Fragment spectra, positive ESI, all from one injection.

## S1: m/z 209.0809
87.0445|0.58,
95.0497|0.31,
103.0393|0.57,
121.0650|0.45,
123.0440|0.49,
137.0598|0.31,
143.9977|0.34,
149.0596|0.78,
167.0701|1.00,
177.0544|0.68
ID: Assigned ions: 177.0544 C10H9O3+, 167.0701 C9H11O3+, 149.0596 C9H9O2+, 123.0440 C7H7O2+, 103.0393 C4H7O3+, 87.0445 C4H7O2+. The ion is C11H13O4+. RT = 0.5 min

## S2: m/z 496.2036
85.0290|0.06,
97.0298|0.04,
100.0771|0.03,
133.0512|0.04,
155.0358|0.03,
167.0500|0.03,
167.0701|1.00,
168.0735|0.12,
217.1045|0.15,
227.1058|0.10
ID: Fragments: 227.1058 C15H15O2+, 167.0701 C9H11O3+, 85.0290 C4H5O2+. Likely formula C20H30O13 ([M+NH4]+, ion C20H34NO13+). RT = 0.6 min

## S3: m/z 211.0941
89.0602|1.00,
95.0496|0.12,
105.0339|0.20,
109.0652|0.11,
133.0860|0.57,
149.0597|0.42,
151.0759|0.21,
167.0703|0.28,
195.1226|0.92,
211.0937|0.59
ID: The ion is C9H16NaO4+. This ion alone may not settle the call. RT = 0.6 min

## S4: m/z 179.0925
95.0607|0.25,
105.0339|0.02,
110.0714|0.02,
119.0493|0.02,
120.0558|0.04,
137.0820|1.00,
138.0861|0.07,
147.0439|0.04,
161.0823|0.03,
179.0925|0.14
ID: Fragments: 137.0820 C6H9N4+, 95.0607 C5H7N2+. The ion is C8H11N4O+. RT = 0.1 min

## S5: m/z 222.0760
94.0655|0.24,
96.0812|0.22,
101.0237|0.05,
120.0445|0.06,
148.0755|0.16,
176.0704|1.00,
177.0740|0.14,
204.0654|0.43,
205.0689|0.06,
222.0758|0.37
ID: Likely formula C11H11NO4 ([M+H]+, ion C11H12NO4+). Likely class: Benzene and substituted derivatives. RT = 0.6 min.
Ranked candidates for C11H11NO4 [M+H]+: 5-anilino-2,5-dioxopentanoic acid, O=C(CCC(=O)C(=O)O)Nc1ccccc1 (18%); not listed (82%)

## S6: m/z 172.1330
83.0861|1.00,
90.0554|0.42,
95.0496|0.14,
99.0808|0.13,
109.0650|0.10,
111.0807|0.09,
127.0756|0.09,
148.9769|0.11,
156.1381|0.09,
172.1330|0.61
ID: Fragment formulas: 127.0756 C7H11O2+, 109.0650 C7H9O+, 99.0808 C6H11O+, 95.0496 C6H7O+, 90.0554 C3H8NO2+, 83.0861 C6H11+. Likely formula C9H17NO2 ([M+H]+, ion C9H18NO2+). RT = 0.7 min

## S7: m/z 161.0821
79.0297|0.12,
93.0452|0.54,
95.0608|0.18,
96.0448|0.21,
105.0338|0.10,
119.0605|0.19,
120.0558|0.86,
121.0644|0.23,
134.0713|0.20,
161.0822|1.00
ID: Fragment formulas: 134.0713 C7H8N3+, 120.0558 C6H6N3+, 119.0605 C7H7N2+, 93.0452 C5H5N2+. The ion is C8H9N4+. RT = 0.3 min

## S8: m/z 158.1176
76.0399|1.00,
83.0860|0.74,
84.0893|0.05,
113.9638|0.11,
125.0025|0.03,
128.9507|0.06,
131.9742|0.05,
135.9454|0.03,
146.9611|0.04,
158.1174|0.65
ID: Fragment formulas: 83.0860 C6H11+, 76.0399 C2H6NO2+. Likely formula C8H15NO2 ([M+H]+, ion C8H16NO2+). Likely class: Carboxylic acids and derivatives. RT = 0.6 min.
Ranked candidates for C8H15NO2 [M+H]+: N-cyclohexylglycine, O=C(O)CNC1CCCCC1 (37%); not listed (63%)

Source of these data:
Study organism: Bike
MS platform: Q Exactive
Preparation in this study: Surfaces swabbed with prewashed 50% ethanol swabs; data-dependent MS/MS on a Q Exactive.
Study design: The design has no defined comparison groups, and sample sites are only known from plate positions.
Setting: bike and helmet surfaces
Extract: 50% ethanol swab
Material: swab of bike, helmet or lock surface
Title: Wide MS Course Human Habitat Group 1
MassIVE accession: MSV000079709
